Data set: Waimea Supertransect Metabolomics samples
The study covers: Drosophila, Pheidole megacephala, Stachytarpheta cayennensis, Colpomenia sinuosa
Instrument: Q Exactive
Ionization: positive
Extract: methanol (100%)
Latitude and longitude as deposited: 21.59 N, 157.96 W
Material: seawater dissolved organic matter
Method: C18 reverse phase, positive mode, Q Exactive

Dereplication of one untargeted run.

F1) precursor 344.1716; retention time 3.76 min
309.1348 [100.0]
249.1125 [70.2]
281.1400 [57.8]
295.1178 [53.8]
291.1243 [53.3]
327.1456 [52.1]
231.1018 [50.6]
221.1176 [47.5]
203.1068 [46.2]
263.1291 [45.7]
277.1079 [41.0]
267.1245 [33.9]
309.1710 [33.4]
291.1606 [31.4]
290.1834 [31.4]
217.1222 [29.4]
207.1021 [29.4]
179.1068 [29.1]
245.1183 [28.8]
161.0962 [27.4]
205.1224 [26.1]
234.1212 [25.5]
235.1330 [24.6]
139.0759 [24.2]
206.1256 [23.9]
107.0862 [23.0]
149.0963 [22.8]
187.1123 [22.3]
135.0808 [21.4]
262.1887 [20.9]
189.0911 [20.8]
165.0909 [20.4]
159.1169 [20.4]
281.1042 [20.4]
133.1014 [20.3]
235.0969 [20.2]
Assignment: Likely formula C16H22O7 ([M+NH4]+, ion C16H26NO7+).
Peak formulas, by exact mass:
- m/z 107.0862 C8H11+
- m/z 133.1014 C10H13+
- m/z 135.0808 C9H11O+
- m/z 139.0759 C8H11O2+
- m/z 149.0963 C10H13O+
- m/z 159.1169 C12H15+
- m/z 161.0962 C11H13O+
- m/z 165.0909 C10H13O2+
- m/z 179.1068 C11H15O2+
- m/z 187.1123 C13H15O+
- m/z 189.0911 C12H13O2+
- m/z 203.1068 C13H15O2+
- m/z 205.1224 C13H17O2+
- m/z 207.1021 C12H15O3+
- m/z 217.1222 C14H17O2+
- m/z 221.1176 C13H17O3+
- m/z 231.1018 C14H15O3+
- m/z 235.0969 C13H15O4+
- m/z 235.1330 C14H19O3+
- m/z 245.1183 C15H17O3+ loss of CH9NO4
- m/z 249.1125 C14H17O4+ loss of C2H9NO3
- m/z 263.1291 C15H19O4+ loss of CH7NO3
- m/z 267.1245 C14H19O5+ loss of C2H7NO2
- m/z 277.1079 C15H17O5+ loss of CH9NO2
- m/z 281.1042 C14H17O6+ loss of C2H9NO
- m/z 281.1400 C15H21O5+ loss of CH5NO2
- m/z 291.1243 C16H19O5+ loss of 2 H2O + NH3
- m/z 295.1178 C15H19O6+ loss of CH7NO
- m/z 309.1348 C16H21O6+ loss of H2O + NH3
- m/z 327.1456 C16H23O7+ loss of NH3

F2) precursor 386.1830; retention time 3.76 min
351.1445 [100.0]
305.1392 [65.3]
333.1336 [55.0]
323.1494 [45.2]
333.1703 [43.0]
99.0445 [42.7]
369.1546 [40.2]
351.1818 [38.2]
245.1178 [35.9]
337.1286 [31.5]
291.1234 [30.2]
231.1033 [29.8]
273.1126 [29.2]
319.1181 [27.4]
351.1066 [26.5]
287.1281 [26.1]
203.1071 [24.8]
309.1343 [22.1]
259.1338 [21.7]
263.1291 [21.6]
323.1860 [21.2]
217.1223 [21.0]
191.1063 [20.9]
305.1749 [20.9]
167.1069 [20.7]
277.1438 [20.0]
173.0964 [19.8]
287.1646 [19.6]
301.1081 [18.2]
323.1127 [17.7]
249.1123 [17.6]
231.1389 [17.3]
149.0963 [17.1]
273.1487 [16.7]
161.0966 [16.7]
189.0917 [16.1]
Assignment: Likely formula C18H24O8 ([M+NH4]+, ion C18H28NO8+).
Peak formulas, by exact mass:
- m/z 99.0445 C5H7O2+
- m/z 149.0963 C10H13O+
- m/z 161.0966 C11H13O+
- m/z 167.1069 C10H15O2+
- m/z 173.0964 C12H13O+
- m/z 189.0917 C12H13O2+
- m/z 203.1071 C13H15O2+
- m/z 217.1223 C14H17O2+
- m/z 231.1389 C15H19O2+
- m/z 245.1178 C15H17O3+
- m/z 249.1123 C14H17O4+
- m/z 259.1338 C16H19O3+
- m/z 263.1291 C15H19O4+
- m/z 273.1126 C16H17O4+
- m/z 273.1487 C17H21O3+
- m/z 277.1438 C16H21O4+
- m/z 287.1281 C17H19O4+ loss of CH9NO4
- m/z 291.1234 C16H19O5+ loss of C2H9NO3
- m/z 301.1081 C17H17O5+ loss of CH11NO3
- m/z 305.1392 C17H21O5+ loss of CH7NO3
- m/z 309.1343 C16H21O6+ loss of C2H7NO2
- m/z 319.1181 C17H19O6+ loss of CH9NO2
- m/z 323.1127 C16H19O7+ loss of C2H9NO
- m/z 323.1494 C17H23O6+ loss of CH5NO2
- m/z 333.1336 C18H21O6+ loss of 2 H2O + NH3
- m/z 337.1286 C17H21O7+ loss of CH7NO
- m/z 351.1445 C18H23O7+ loss of H2O + NH3
- m/z 369.1546 C18H25O8+ loss of NH3

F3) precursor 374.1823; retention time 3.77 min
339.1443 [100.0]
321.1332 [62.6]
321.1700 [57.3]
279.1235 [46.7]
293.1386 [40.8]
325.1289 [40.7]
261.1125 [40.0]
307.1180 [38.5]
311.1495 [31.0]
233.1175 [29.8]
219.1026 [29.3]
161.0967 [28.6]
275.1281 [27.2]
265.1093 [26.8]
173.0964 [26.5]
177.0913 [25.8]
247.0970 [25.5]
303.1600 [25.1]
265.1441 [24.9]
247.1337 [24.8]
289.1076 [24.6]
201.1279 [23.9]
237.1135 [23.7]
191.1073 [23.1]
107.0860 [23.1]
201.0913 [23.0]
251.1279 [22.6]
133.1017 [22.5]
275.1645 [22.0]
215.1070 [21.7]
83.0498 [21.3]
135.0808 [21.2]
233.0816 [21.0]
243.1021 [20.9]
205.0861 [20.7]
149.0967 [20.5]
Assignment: Likely formula C17H24O8 ([M+NH4]+, ion C17H28NO8+).
Peak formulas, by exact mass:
- m/z 83.0498 C5H7O+
- m/z 107.0860 C8H11+
- m/z 133.1017 C10H13+
- m/z 135.0808 C9H11O+
- m/z 149.0967 C10H13O+
- m/z 161.0967 C11H13O+
- m/z 173.0964 C12H13O+
- m/z 177.0913 C11H13O2+
- m/z 191.1073 C12H15O2+
- m/z 201.0913 C13H13O2+
- m/z 201.1279 C14H17O+
- m/z 205.0861 C12H13O3+
- m/z 215.1070 C14H15O2+
- m/z 233.1175 C14H17O3+
- m/z 237.1135 C13H17O4+
- m/z 243.1021 C15H15O3+
- m/z 247.0970 C14H15O4+
- m/z 247.1337 C15H19O3+
- m/z 251.1279 C14H19O4+
- m/z 261.1125 C15H17O4+
- m/z 265.1093 C14H17O5+
- m/z 265.1441 C15H21O4+
- m/z 275.1281 C16H19O4+ loss of CH9NO4
- m/z 279.1235 C15H19O5+ loss of C2H9NO3
- m/z 289.1076 C16H17O5+ loss of CH11NO3
- m/z 293.1386 C16H21O5+ loss of CH7NO3
- m/z 307.1180 C16H19O6+ loss of CH9NO2
- m/z 311.1495 C16H23O6+ loss of CH5NO2
- m/z 321.1332 C17H21O6+ loss of 2 H2O + NH3
- m/z 325.1289 C16H21O7+ loss of CH7NO
- m/z 339.1443 C17H23O7+ loss of H2O + NH3

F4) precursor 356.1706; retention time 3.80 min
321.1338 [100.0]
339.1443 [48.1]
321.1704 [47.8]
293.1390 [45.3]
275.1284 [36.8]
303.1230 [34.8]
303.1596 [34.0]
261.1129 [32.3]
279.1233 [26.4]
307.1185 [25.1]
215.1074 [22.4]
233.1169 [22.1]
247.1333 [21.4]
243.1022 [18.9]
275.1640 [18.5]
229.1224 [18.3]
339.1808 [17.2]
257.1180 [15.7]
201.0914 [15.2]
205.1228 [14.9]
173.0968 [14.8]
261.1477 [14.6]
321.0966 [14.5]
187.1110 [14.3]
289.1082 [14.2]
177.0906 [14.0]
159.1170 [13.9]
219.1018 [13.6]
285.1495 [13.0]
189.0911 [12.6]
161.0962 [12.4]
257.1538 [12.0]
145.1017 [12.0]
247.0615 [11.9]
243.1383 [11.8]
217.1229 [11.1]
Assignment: Likely formula C17H22O7 ([M+NH4]+, ion C17H26NO7+).
Peak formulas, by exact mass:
- m/z 145.1017 C11H13+
- m/z 159.1170 C12H15+
- m/z 161.0962 C11H13O+
- m/z 173.0968 C12H13O+
- m/z 189.0911 C12H13O2+
- m/z 205.1228 C13H17O2+
- m/z 215.1074 C14H15O2+
- m/z 217.1229 C14H17O2+
- m/z 219.1018 C13H15O3+
- m/z 229.1224 C15H17O2+
- m/z 233.1169 C14H17O3+
- m/z 243.1022 C15H15O3+
- m/z 243.1383 C16H19O2+
- m/z 247.1333 C15H19O3+
- m/z 257.1180 C16H17O3+ loss of CH9NO4
- m/z 261.1129 C15H17O4+ loss of C2H9NO3
- m/z 275.1284 C16H19O4+ loss of CH7NO3
- m/z 279.1233 C15H19O5+ loss of C2H7NO2
- m/z 289.1082 C16H17O5+ loss of CH9NO2
- m/z 293.1390 C16H21O5+ loss of CH5NO2
- m/z 303.1230 C17H19O5+ loss of 2 H2O + NH3
- m/z 307.1185 C16H19O6+ loss of CH7NO
- m/z 321.1338 C17H21O6+ loss of H2O + NH3
- m/z 339.1443 C17H23O7+ loss of NH3

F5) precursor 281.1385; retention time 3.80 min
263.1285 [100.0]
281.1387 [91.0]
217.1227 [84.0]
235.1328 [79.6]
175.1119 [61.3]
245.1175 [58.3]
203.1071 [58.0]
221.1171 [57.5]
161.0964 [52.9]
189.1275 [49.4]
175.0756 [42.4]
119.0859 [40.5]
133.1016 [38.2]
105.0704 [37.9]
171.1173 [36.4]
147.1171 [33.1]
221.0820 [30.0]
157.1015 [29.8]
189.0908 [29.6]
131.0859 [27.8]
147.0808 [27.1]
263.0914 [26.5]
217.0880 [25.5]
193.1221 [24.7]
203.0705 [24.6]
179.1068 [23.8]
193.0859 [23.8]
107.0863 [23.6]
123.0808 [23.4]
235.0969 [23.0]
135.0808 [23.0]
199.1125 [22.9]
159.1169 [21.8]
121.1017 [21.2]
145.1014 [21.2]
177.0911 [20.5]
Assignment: Ion formula C15H21O5+; adduct and structure open.
Peak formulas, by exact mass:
- m/z 105.0704 C8H9+
- m/z 107.0863 C8H11+
- m/z 119.0859 C9H11+
- m/z 121.1017 C9H13+
- m/z 123.0808 C8H11O+
- m/z 131.0859 C10H11+
- m/z 133.1016 C10H13+
- m/z 135.0808 C9H11O+
- m/z 145.1014 C11H13+
- m/z 147.0808 C10H11O+
- m/z 147.1171 C11H15+
- m/z 157.1015 C12H13+
- m/z 159.1169 C12H15+
- m/z 161.0964 C11H13O+
- m/z 171.1173 C13H15+
- m/z 175.0756 C11H11O2+
- m/z 175.1119 C12H15O+
- m/z 177.0911 C11H13O2+
- m/z 179.1068 C11H15O2+
- m/z 189.0908 C12H13O2+ loss of C3H8O3
- m/z 189.1275 C13H17O+ loss of C2H4O4
- m/z 193.0859 C11H13O3+ loss of C4H8O2
- m/z 193.1221 C12H17O2+ loss of C3H4O3
- m/z 199.1125 C14H15O+ loss of CH6O4
- m/z 203.0705 C12H11O3+ loss of C3H10O2
- m/z 203.1071 C13H15O2+ loss of C2H6O3
- m/z 217.0880 C13H13O3+ loss of C2H8O2
- m/z 217.1227 C14H17O2+ loss of CH2O2 + H2O
- m/z 221.0820 C12H13O4+ loss of C3H8O
- m/z 221.1171 C13H17O3+ loss of C2H4O2
- m/z 235.0969 C13H15O4+ loss of C2H6O
- m/z 235.1328 C14H19O3+ loss of CH2O2
- m/z 245.1175 C15H17O3+ loss of 2 H2O
- m/z 263.1285 C15H19O4+ loss of H2O
- m/z 281.1387 C15H21O5+ (precursor)

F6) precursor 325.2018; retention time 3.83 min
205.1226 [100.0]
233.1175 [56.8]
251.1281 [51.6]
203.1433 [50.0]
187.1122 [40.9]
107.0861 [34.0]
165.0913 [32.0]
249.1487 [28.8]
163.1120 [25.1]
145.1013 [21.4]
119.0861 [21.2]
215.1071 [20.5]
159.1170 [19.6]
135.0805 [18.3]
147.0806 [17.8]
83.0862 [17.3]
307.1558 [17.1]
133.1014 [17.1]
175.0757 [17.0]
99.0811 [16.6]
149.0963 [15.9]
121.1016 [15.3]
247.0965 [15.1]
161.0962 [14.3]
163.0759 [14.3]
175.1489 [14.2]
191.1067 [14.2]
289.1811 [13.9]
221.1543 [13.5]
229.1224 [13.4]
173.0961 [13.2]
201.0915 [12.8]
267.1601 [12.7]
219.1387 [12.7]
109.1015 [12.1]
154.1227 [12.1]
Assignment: Ion formula C18H29O5+; adduct and structure open.
Peak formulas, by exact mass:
- m/z 83.0862 C6H11+
- m/z 99.0811 C6H11O+
- m/z 107.0861 C8H11+
- m/z 109.1015 C8H13+
- m/z 119.0861 C9H11+
- m/z 121.1016 C9H13+
- m/z 133.1014 C10H13+
- m/z 135.0805 C9H11O+
- m/z 145.1013 C11H13+
- m/z 147.0806 C10H11O+
- m/z 149.0963 C10H13O+
- m/z 159.1170 C12H15+
- m/z 161.0962 C11H13O+
- m/z 163.0759 C10H11O2+
- m/z 163.1120 C11H15O+
- m/z 165.0913 C10H13O2+
- m/z 173.0961 C12H13O+
- m/z 175.0757 C11H11O2+
- m/z 175.1489 C13H19+
- m/z 191.1067 C12H15O2+
- m/z 203.1433 C14H19O+
- m/z 205.1226 C13H17O2+
- m/z 219.1387 C14H19O2+
- m/z 221.1543 C14H21O2+
- m/z 229.1224 C15H17O2+ loss of C3H12O3
- m/z 249.1487 C15H21O3+ loss of C3H8O2
- m/z 251.1281 C14H19O4+ loss of C4H10O
- m/z 267.1601 C15H23O4+ loss of C3H6O
- m/z 289.1811 C18H25O3+ loss of 2 H2O

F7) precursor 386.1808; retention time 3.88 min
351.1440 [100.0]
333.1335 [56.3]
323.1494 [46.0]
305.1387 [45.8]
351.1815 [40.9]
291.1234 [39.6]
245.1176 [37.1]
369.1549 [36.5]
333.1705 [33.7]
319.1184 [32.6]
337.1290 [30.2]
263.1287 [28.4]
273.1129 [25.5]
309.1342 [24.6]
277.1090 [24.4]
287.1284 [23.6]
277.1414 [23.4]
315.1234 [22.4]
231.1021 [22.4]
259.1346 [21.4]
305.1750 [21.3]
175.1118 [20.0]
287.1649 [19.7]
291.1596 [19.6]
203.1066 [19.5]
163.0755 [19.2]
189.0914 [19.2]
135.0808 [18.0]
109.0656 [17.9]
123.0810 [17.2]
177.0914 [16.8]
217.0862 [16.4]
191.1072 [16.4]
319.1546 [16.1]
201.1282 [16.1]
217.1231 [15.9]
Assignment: Likely formula C18H24O8 ([M+NH4]+, ion C18H28NO8+).
Peak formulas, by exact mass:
- m/z 109.0656 C7H9O+
- m/z 123.0810 C8H11O+
- m/z 135.0808 C9H11O+
- m/z 163.0755 C10H11O2+
- m/z 175.1118 C12H15O+
- m/z 177.0914 C11H13O2+
- m/z 189.0914 C12H13O2+
- m/z 191.1072 C12H15O2+
- m/z 201.1282 C14H17O+
- m/z 203.1066 C13H15O2+
- m/z 217.1231 C14H17O2+
- m/z 245.1176 C15H17O3+
- m/z 259.1346 C16H19O3+
- m/z 263.1287 C15H19O4+
- m/z 273.1129 C16H17O4+
- m/z 277.1090 C15H17O5+
- m/z 287.1284 C17H19O4+ loss of CH9NO4
- m/z 291.1234 C16H19O5+ loss of C2H9NO3
- m/z 291.1596 C17H23O4+ loss of CH5NO4
- m/z 305.1387 C17H21O5+ loss of CH7NO3
- m/z 309.1342 C16H21O6+ loss of C2H7NO2
- m/z 315.1234 C18H19O5+ loss of H9NO3
- m/z 319.1184 C17H19O6+ loss of CH9NO2
- m/z 323.1494 C17H23O6+ loss of CH5NO2
- m/z 333.1335 C18H21O6+ loss of 2 H2O + NH3
- m/z 337.1290 C17H21O7+ loss of CH7NO
- m/z 351.1440 C18H23O7+ loss of H2O + NH3
- m/z 369.1549 C18H25O8+ loss of NH3

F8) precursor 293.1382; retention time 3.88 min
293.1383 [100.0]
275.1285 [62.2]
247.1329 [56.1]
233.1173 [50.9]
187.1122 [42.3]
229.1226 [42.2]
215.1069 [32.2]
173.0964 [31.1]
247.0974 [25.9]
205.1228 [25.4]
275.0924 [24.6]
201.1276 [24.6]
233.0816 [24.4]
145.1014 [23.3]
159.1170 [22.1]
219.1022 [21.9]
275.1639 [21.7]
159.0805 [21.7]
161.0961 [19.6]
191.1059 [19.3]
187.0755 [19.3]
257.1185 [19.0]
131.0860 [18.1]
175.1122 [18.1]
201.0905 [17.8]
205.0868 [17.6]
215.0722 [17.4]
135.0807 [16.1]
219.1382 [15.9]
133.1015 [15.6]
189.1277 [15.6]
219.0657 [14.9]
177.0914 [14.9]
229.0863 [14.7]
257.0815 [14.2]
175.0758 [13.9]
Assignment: Ion formula C16H21O5+; adduct and structure open.
Peak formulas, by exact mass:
- m/z 131.0860 C10H11+
- m/z 133.1015 C10H13+
- m/z 135.0807 C9H11O+
- m/z 145.1014 C11H13+
- m/z 159.0805 C11H11O+
- m/z 159.1170 C12H15+
- m/z 161.0961 C11H13O+
- m/z 173.0964 C12H13O+
- m/z 175.0758 C11H11O2+
- m/z 175.1122 C12H15O+
- m/z 177.0914 C11H13O2+
- m/z 187.0755 C12H11O2+
- m/z 187.1122 C13H15O+
- m/z 189.1277 C13H17O+
- m/z 201.1276 C14H17O+ loss of C2H4O4
- m/z 205.0868 C12H13O3+ loss of C4H8O2
- m/z 205.1228 C13H17O2+ loss of C3H4O3
- m/z 215.0722 C13H11O3+ loss of C3H10O2
- m/z 215.1069 C14H15O2+ loss of C2H6O3
- m/z 219.0657 C12H11O4+ loss of C4H10O
- m/z 219.1022 C13H15O3+ loss of C3H6O2
- m/z 219.1382 C14H19O2+ loss of C2H2O3
- m/z 229.0863 C14H13O3+ loss of C2H8O2
- m/z 229.1226 C15H17O2+ loss of CH2O2 + H2O
- m/z 233.0816 C13H13O4+ loss of C3H8O
- m/z 233.1173 C14H17O3+ loss of C2H4O2
- m/z 247.0974 C14H15O4+ loss of C2H6O
- m/z 247.1329 C15H19O3+ loss of CH2O2
- m/z 257.1185 C16H17O3+ loss of 2 H2O
- m/z 275.1285 C16H19O4+ loss of H2O
- m/z 293.1383 C16H21O5+ (precursor)

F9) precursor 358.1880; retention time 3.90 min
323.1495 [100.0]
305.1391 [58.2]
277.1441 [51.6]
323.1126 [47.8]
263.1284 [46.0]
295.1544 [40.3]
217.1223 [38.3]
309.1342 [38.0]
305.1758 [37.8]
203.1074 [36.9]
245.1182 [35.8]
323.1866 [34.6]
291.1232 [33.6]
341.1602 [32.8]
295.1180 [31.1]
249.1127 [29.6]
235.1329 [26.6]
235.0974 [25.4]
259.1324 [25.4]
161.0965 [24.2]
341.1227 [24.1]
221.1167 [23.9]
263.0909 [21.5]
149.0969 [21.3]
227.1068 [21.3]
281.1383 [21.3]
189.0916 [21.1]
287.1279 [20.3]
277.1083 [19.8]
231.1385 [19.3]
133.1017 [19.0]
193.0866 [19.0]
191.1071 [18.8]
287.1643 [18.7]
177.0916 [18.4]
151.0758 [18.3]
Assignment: Likely formula C17H24O7 ([M+NH4]+, ion C17H28NO7+).
Ranked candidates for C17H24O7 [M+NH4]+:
- COC(=O)CC1C(=O)OC2OC3(C)CCC4C(C)CCC1C24OO3 (0.14)
- none of these (0.86)
Peak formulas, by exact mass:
- m/z 133.1017 C10H13+
- m/z 149.0969 C10H13O+
- m/z 151.0758 C9H11O2+
- m/z 161.0965 C11H13O+
- m/z 177.0916 C11H13O2+
- m/z 189.0916 C12H13O2+
- m/z 191.1071 C12H15O2+
- m/z 193.0866 C11H13O3+
- m/z 217.1223 C14H17O2+
- m/z 227.1068 C15H15O2+
- m/z 231.1385 C15H19O2+
- m/z 235.1329 C14H19O3+
- m/z 245.1182 C15H17O3+
- m/z 249.1127 C14H17O4+
- m/z 263.1284 C15H19O4+ loss of C2H9NO3
- m/z 277.1083 C15H17O5+ loss of C2H11NO2
- m/z 277.1441 C16H21O4+ loss of CH7NO3
- m/z 281.1383 C15H21O5+ loss of C2H7NO2
- m/z 287.1279 C17H19O4+ loss of H9NO3
- m/z 291.1232 C16H19O5+ loss of CH9NO2
- m/z 295.1180 C15H19O6+ loss of C2H9NO
- m/z 295.1544 C16H23O5+ loss of CH5NO2
- m/z 305.1391 C17H21O5+ loss of 2 H2O + NH3
- m/z 309.1342 C16H21O6+ loss of CH7NO
- m/z 323.1495 C17H23O6+ loss of H2O + NH3
- m/z 341.1602 C17H25O7+ loss of NH3

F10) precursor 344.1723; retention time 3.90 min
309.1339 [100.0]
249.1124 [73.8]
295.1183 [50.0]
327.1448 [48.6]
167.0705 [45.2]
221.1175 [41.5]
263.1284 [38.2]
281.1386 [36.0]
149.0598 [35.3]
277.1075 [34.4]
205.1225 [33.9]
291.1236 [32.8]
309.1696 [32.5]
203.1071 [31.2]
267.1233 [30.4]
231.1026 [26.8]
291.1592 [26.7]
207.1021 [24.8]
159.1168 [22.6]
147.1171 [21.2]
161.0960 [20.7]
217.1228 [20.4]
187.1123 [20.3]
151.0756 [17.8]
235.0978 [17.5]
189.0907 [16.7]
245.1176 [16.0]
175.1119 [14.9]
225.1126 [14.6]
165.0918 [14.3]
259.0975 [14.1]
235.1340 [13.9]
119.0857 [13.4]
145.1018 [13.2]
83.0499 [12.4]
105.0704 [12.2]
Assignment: Likely formula C16H22O7 ([M+NH4]+, ion C16H26NO7+).
Peak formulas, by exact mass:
- m/z 83.0499 C5H7O+
- m/z 105.0704 C8H9+
- m/z 119.0857 C9H11+
- m/z 145.1018 C11H13+
- m/z 147.1171 C11H15+
- m/z 149.0598 C9H9O2+
- m/z 151.0756 C9H11O2+
- m/z 159.1168 C12H15+
- m/z 161.0960 C11H13O+
- m/z 165.0918 C10H13O2+
- m/z 167.0705 C9H11O3+
- m/z 175.1119 C12H15O+
- m/z 187.1123 C13H15O+
- m/z 189.0907 C12H13O2+
- m/z 203.1071 C13H15O2+
- m/z 205.1225 C13H17O2+
- m/z 207.1021 C12H15O3+
- m/z 217.1228 C14H17O2+
- m/z 221.1175 C13H17O3+
- m/z 225.1126 C12H17O4+
- m/z 231.1026 C14H15O3+
- m/z 235.0978 C13H15O4+
- m/z 235.1340 C14H19O3+
- m/z 245.1176 C15H17O3+ loss of CH9NO4
- m/z 249.1124 C14H17O4+ loss of C2H9NO3
- m/z 259.0975 C15H15O4+ loss of CH11NO3
- m/z 263.1284 C15H19O4+ loss of CH7NO3
- m/z 267.1233 C14H19O5+ loss of C2H7NO2
- m/z 277.1075 C15H17O5+ loss of CH9NO2
- m/z 281.1386 C15H21O5+ loss of CH5NO2
- m/z 291.1236 C16H19O5+ loss of 2 H2O + NH3
- m/z 295.1183 C15H19O6+ loss of CH7NO
- m/z 309.1339 C16H21O6+ loss of H2O + NH3
- m/z 327.1448 C16H23O7+ loss of NH3

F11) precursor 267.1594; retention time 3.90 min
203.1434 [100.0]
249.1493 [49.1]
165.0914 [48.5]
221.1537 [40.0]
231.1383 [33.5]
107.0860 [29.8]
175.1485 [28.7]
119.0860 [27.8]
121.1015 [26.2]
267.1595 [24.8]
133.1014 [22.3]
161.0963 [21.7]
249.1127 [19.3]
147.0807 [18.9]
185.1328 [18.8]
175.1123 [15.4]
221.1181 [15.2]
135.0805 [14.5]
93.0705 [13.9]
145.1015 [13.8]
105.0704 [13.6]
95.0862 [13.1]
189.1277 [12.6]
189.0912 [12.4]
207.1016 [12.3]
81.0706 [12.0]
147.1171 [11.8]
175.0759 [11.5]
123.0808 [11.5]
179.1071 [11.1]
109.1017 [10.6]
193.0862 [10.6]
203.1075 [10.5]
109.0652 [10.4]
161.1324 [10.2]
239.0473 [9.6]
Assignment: Ion formula C15H23O4+; adduct and structure open.
Peak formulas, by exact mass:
- m/z 81.0706 C6H9+
- m/z 93.0705 C7H9+
- m/z 95.0862 C7H11+
- m/z 105.0704 C8H9+
- m/z 107.0860 C8H11+
- m/z 109.0652 C7H9O+
- m/z 109.1017 C8H13+
- m/z 119.0860 C9H11+
- m/z 121.1015 C9H13+
- m/z 123.0808 C8H11O+
- m/z 133.1014 C10H13+
- m/z 135.0805 C9H11O+
- m/z 145.1015 C11H13+
- m/z 147.0807 C10H11O+
- m/z 147.1171 C11H15+
- m/z 161.0963 C11H13O+
- m/z 161.1324 C12H17+
- m/z 165.0914 C10H13O2+
- m/z 175.1123 C12H15O+ loss of C3H8O3
- m/z 175.1485 C13H19+ loss of C2H4O4
- m/z 179.1071 C11H15O2+ loss of C4H8O2
- m/z 185.1328 C14H17+ loss of CH6O4
- m/z 189.0912 C12H13O2+ loss of C3H10O2
- m/z 189.1277 C13H17O+ loss of C2H6O3
- m/z 193.0862 C11H13O3+ loss of C4H10O
- m/z 203.1075 C13H15O2+ loss of C2H8O2
- m/z 203.1434 C14H19O+ loss of CH2O2 + H2O
- m/z 207.1016 C12H15O3+ loss of C3H8O
- m/z 221.1181 C13H17O3+ loss of C2H6O
- m/z 221.1537 C14H21O2+ loss of CH2O2
- m/z 231.1383 C15H19O2+ loss of 2 H2O
- m/z 249.1493 C15H21O3+ loss of H2O
- m/z 267.1595 C15H23O4+ (precursor)

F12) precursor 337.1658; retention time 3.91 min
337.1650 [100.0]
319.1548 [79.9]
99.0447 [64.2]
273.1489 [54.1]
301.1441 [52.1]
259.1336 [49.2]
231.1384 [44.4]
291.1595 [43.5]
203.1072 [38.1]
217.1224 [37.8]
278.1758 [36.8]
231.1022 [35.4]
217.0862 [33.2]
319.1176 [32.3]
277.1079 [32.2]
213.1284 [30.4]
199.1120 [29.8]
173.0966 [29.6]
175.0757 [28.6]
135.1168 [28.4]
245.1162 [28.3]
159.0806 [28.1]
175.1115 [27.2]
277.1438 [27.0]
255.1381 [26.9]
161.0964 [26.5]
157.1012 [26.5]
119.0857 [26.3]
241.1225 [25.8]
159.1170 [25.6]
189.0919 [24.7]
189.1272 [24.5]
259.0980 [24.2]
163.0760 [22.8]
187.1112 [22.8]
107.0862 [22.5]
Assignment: Tentative composition C18H25O6+.
Peak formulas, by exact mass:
- m/z 99.0447 C5H7O2+
- m/z 107.0862 C8H11+
- m/z 119.0857 C9H11+
- m/z 135.1168 C10H15+
- m/z 157.1012 C12H13+
- m/z 159.0806 C11H11O+
- m/z 159.1170 C12H15+
- m/z 161.0964 C11H13O+
- m/z 163.0760 C10H11O2+
- m/z 173.0966 C12H13O+
- m/z 175.0757 C11H11O2+
- m/z 189.0919 C12H13O2+
- m/z 189.1272 C13H17O+
- m/z 199.1120 C14H15O+
- m/z 203.1072 C13H15O2+
- m/z 213.1284 C15H17O+
- m/z 217.0862 C13H13O3+
- m/z 217.1224 C14H17O2+
- m/z 231.1022 C14H15O3+
- m/z 231.1384 C15H19O2+
- m/z 241.1225 C16H17O2+ loss of C2H8O4
- m/z 255.1381 C17H19O2+ loss of CH6O4
- m/z 259.0980 C15H15O4+ loss of C3H10O2
- m/z 259.1336 C16H19O3+ loss of C2H6O3
- m/z 273.1489 C17H21O3+ loss of CH2O2 + H2O
- m/z 277.1079 C15H17O5+ loss of C3H8O
- m/z 277.1438 C16H21O4+ loss of C2H4O2
- m/z 291.1595 C17H23O4+ loss of CH2O2
- m/z 301.1441 C18H21O4+ loss of 2 H2O
- m/z 319.1548 C18H23O5+ loss of H2O
- m/z 337.1650 C18H25O6+ (precursor)

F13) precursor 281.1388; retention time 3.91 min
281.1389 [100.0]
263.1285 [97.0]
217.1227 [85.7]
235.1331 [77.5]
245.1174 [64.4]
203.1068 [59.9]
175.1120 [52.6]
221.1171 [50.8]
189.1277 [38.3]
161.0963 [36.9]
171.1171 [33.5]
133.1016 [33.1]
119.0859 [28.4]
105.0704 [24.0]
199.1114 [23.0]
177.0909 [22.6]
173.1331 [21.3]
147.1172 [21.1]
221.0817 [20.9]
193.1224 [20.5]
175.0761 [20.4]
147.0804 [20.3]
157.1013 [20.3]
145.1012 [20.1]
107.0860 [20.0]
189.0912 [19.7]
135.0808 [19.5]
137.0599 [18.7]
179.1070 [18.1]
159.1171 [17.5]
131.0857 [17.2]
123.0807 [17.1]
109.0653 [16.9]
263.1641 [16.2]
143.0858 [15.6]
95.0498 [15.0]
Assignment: Ion formula C15H21O5+; adduct and structure open.
Peak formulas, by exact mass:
- m/z 95.0498 C6H7O+
- m/z 105.0704 C8H9+
- m/z 107.0860 C8H11+
- m/z 109.0653 C7H9O+
- m/z 119.0859 C9H11+
- m/z 123.0807 C8H11O+
- m/z 131.0857 C10H11+
- m/z 133.1016 C10H13+
- m/z 135.0808 C9H11O+
- m/z 137.0599 C8H9O2+
- m/z 143.0858 C11H11+
- m/z 145.1012 C11H13+
- m/z 147.0804 C10H11O+
- m/z 147.1172 C11H15+
- m/z 157.1013 C12H13+
- m/z 159.1171 C12H15+
- m/z 161.0963 C11H13O+
- m/z 171.1171 C13H15+
- m/z 173.1331 C13H17+
- m/z 175.0761 C11H11O2+
- m/z 175.1120 C12H15O+
- m/z 177.0909 C11H13O2+
- m/z 179.1070 C11H15O2+
- m/z 189.0912 C12H13O2+ loss of C3H8O3
- m/z 189.1277 C13H17O+ loss of C2H4O4
- m/z 193.1224 C12H17O2+ loss of C3H4O3
- m/z 203.1068 C13H15O2+ loss of C2H6O3
- m/z 217.1227 C14H17O2+ loss of CH2O2 + H2O
- m/z 221.0817 C12H13O4+ loss of C3H8O
- m/z 221.1171 C13H17O3+ loss of C2H4O2
- m/z 235.1331 C14H19O3+ loss of CH2O2
- m/z 245.1174 C15H17O3+ loss of 2 H2O
- m/z 263.1285 C15H19O4+ loss of H2O
- m/z 281.1389 C15H21O5+ (precursor)

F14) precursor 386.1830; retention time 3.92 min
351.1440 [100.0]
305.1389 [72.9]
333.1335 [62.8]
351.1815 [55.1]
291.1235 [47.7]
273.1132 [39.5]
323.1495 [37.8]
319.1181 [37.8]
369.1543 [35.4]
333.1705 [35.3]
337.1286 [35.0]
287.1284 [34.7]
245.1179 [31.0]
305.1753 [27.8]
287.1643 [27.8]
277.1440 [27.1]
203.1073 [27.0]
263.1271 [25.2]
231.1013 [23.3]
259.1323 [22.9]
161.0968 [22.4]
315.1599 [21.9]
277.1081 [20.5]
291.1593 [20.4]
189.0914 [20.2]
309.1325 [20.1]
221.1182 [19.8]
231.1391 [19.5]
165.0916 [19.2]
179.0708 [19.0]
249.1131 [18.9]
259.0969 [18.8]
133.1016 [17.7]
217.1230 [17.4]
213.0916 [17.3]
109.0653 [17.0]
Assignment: Likely formula C18H24O8 ([M+NH4]+, ion C18H28NO8+).
Peak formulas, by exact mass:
- m/z 109.0653 C7H9O+
- m/z 133.1016 C10H13+
- m/z 161.0968 C11H13O+
- m/z 165.0916 C10H13O2+
- m/z 179.0708 C10H11O3+
- m/z 189.0914 C12H13O2+
- m/z 203.1073 C13H15O2+
- m/z 217.1230 C14H17O2+
- m/z 221.1182 C13H17O3+
- m/z 231.1391 C15H19O2+
- m/z 245.1179 C15H17O3+
- m/z 249.1131 C14H17O4+
- m/z 259.0969 C15H15O4+
- m/z 273.1132 C16H17O4+
- m/z 277.1081 C15H17O5+
- m/z 277.1440 C16H21O4+
- m/z 287.1284 C17H19O4+ loss of CH9NO4
- m/z 291.1235 C16H19O5+ loss of C2H9NO3
- m/z 291.1593 C17H23O4+ loss of CH5NO4
- m/z 305.1389 C17H21O5+ loss of CH7NO3
- m/z 319.1181 C17H19O6+ loss of CH9NO2
- m/z 323.1495 C17H23O6+ loss of CH5NO2
- m/z 333.1335 C18H21O6+ loss of 2 H2O + NH3
- m/z 337.1286 C17H21O7+ loss of CH7NO
- m/z 351.1440 C18H23O7+ loss of H2O + NH3
- m/z 369.1543 C18H25O8+ loss of NH3

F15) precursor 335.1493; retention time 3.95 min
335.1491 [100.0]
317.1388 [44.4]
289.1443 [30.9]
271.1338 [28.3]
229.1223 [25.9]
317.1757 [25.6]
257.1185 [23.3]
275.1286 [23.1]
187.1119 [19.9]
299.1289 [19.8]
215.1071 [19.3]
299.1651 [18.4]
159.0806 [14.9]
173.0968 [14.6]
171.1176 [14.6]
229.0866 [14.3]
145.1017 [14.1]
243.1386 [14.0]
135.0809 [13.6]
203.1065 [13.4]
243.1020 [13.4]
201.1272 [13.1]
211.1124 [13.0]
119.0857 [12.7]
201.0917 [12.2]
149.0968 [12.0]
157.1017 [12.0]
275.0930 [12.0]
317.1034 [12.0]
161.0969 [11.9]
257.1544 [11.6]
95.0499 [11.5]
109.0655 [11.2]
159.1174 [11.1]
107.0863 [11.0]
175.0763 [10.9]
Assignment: Ion formula C18H23O6+; adduct and structure open.
Peak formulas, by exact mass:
- m/z 95.0499 C6H7O+
- m/z 107.0863 C8H11+
- m/z 109.0655 C7H9O+
- m/z 119.0857 C9H11+
- m/z 135.0809 C9H11O+
- m/z 145.1017 C11H13+
- m/z 149.0968 C10H13O+
- m/z 157.1017 C12H13+
- m/z 159.0806 C11H11O+
- m/z 159.1174 C12H15+
- m/z 161.0969 C11H13O+
- m/z 171.1176 C13H15+
- m/z 173.0968 C12H13O+
- m/z 175.0763 C11H11O2+
- m/z 187.1119 C13H15O+
- m/z 201.0917 C13H13O2+
- m/z 201.1272 C14H17O+
- m/z 203.1065 C13H15O2+
- m/z 211.1124 C15H15O+
- m/z 215.1071 C14H15O2+
- m/z 229.0866 C14H13O3+
- m/z 229.1223 C15H17O2+
- m/z 243.1020 C15H15O3+ loss of C3H8O3
- m/z 243.1386 C16H19O2+ loss of C2H4O4
- m/z 257.1185 C16H17O3+ loss of C2H6O3
- m/z 257.1544 C17H21O2+ loss of CH2O4
- m/z 271.1338 C17H19O3+ loss of CH2O2 + H2O
- m/z 275.0930 C15H15O5+ loss of C3H8O
- m/z 275.1286 C16H19O4+ loss of C2H4O2
- m/z 289.1443 C17H21O4+ loss of CH2O2
- m/z 299.1289 C18H19O4+ loss of 2 H2O
- m/z 317.1388 C18H21O5+ loss of H2O
- m/z 335.1491 C18H23O6+ (precursor)

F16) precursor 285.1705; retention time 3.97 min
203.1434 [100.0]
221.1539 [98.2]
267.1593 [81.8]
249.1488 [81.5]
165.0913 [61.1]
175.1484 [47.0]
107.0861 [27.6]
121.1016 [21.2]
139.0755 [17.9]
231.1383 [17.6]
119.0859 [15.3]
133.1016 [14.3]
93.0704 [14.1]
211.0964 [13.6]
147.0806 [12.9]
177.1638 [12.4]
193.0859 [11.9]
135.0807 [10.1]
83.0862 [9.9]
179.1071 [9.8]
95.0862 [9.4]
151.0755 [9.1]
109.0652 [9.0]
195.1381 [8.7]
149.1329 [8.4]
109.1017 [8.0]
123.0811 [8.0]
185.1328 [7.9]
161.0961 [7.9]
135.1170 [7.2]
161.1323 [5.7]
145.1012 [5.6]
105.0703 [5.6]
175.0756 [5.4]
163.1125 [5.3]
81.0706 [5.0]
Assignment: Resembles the [M+H]+ spectrum of a known compound (CC(C(=O)O)=C1CCC2(C)CCC(O)C(C)C2C1=O, m/z 267.1591); the precursor differs by +H2O. That gives C15H25O5+. Treat the relationship as a lead only.
Peak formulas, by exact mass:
- m/z 81.0706 C6H9+
- m/z 83.0862 C6H11+
- m/z 93.0704 C7H9+
- m/z 95.0862 C7H11+
- m/z 105.0703 C8H9+
- m/z 107.0861 C8H11+
- m/z 109.0652 C7H9O+
- m/z 109.1017 C8H13+
- m/z 119.0859 C9H11+
- m/z 121.1016 C9H13+
- m/z 123.0811 C8H11O+
- m/z 133.1016 C10H13+
- m/z 135.1170 C10H15+
- m/z 139.0755 C8H11O2+
- m/z 145.1012 C11H13+
- m/z 147.0806 C10H11O+
- m/z 161.1323 C12H17+
- m/z 163.1125 C11H15O+
- m/z 165.0913 C10H13O2+
- m/z 175.1484 C13H19+
- m/z 179.1071 C11H15O2+
- m/z 185.1328 C14H17+
- m/z 203.1434 C14H19O+ loss of CH6O4
- m/z 221.1539 C14H21O2+ loss of CH2O2 + H2O
- m/z 231.1383 C15H19O2+ loss of 3 H2O
- m/z 249.1488 C15H21O3+ loss of 2 H2O
- m/z 267.1593 C15H23O4+ loss of H2O

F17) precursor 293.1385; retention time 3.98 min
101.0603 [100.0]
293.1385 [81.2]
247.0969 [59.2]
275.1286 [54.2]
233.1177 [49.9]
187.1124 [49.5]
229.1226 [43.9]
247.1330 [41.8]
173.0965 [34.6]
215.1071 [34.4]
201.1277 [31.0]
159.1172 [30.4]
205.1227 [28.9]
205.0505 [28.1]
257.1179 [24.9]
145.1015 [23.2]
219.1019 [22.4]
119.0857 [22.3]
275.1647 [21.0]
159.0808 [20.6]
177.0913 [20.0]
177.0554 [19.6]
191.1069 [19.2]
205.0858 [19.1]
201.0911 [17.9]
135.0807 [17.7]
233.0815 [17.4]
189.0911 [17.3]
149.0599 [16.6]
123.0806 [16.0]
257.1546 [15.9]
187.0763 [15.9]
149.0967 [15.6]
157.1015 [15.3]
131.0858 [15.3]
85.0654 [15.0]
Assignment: Ion formula C16H21O5+; adduct and structure open.
Peak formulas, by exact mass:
- m/z 85.0654 C5H9O+
- m/z 101.0603 C5H9O2+
- m/z 119.0857 C9H11+
- m/z 123.0806 C8H11O+
- m/z 131.0858 C10H11+
- m/z 135.0807 C9H11O+
- m/z 145.1015 C11H13+
- m/z 149.0599 C9H9O2+
- m/z 149.0967 C10H13O+
- m/z 157.1015 C12H13+
- m/z 159.0808 C11H11O+
- m/z 159.1172 C12H15+
- m/z 173.0965 C12H13O+
- m/z 177.0554 C10H9O3+
- m/z 177.0913 C11H13O2+
- m/z 187.0763 C12H11O2+
- m/z 187.1124 C13H15O+
- m/z 189.0911 C12H13O2+
- m/z 191.1069 C12H15O2+
- m/z 201.0911 C13H13O2+ loss of C3H8O3
- m/z 201.1277 C14H17O+ loss of C2H4O4
- m/z 205.0505 C11H9O4+ loss of C5H12O
- m/z 205.0858 C12H13O3+ loss of C4H8O2
- m/z 205.1227 C13H17O2+ loss of C3H4O3
- m/z 215.1071 C14H15O2+ loss of C2H6O3
- m/z 219.1019 C13H15O3+ loss of C3H6O2
- m/z 229.1226 C15H17O2+ loss of CH2O2 + H2O
- m/z 233.0815 C13H13O4+ loss of C3H8O
- m/z 233.1177 C14H17O3+ loss of C2H4O2
- m/z 247.0969 C14H15O4+ loss of C2H6O
- m/z 247.1330 C15H19O3+ loss of CH2O2
- m/z 257.1179 C16H17O3+ loss of 2 H2O
- m/z 275.1286 C16H19O4+ loss of H2O
- m/z 293.1385 C16H21O5+ (precursor)

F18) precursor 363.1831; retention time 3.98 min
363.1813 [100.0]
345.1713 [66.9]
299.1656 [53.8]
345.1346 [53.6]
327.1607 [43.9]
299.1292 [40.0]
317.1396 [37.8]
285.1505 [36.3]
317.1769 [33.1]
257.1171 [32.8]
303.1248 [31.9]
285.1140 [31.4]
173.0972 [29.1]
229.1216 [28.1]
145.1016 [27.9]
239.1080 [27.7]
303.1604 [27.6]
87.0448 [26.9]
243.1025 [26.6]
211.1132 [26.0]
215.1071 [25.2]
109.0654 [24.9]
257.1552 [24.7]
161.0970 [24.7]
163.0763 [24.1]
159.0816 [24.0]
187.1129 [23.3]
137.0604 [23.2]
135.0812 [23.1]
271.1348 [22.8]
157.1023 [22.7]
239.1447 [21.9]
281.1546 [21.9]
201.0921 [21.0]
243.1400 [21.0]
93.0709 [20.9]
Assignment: Likely formula C20H26O6 ([M+H]+, ion C20H27O6+).
Peak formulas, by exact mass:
- m/z 87.0448 C4H7O2+
- m/z 93.0709 C7H9+
- m/z 109.0654 C7H9O+
- m/z 135.0812 C9H11O+
- m/z 137.0604 C8H9O2+
- m/z 145.1016 C11H13+
- m/z 157.1023 C12H13+
- m/z 159.0816 C11H11O+
- m/z 161.0970 C11H13O+
- m/z 163.0763 C10H11O2+
- m/z 173.0972 C12H13O+
- m/z 187.1129 C13H15O+
- m/z 201.0921 C13H13O2+
- m/z 211.1132 C15H15O+
- m/z 215.1071 C14H15O2+
- m/z 239.1447 C17H19O+
- m/z 243.1025 C15H15O3+
- m/z 243.1400 C16H19O2+
- m/z 257.1171 C16H17O3+
- m/z 257.1552 C17H21O2+
- m/z 271.1348 C17H19O3+ loss of C3H8O3
- m/z 281.1546 C19H21O2+ loss of CH6O4
- m/z 285.1140 C17H17O4+ loss of C3H10O2
- m/z 285.1505 C18H21O3+ loss of C2H6O3
- m/z 299.1292 C18H19O4+ loss of C2H8O2
- m/z 299.1656 C19H23O3+ loss of CH2O2 + H2O
- m/z 303.1248 C17H19O5+ loss of C3H8O
- m/z 303.1604 C18H23O4+ loss of C2H4O2
- m/z 317.1396 C18H21O5+ loss of C2H6O
- m/z 317.1769 C19H25O4+ loss of CH2O2
- m/z 327.1607 C20H23O4+ loss of 2 H2O
- m/z 345.1713 C20H25O5+ loss of H2O
- m/z 363.1813 C20H27O6+ (precursor)
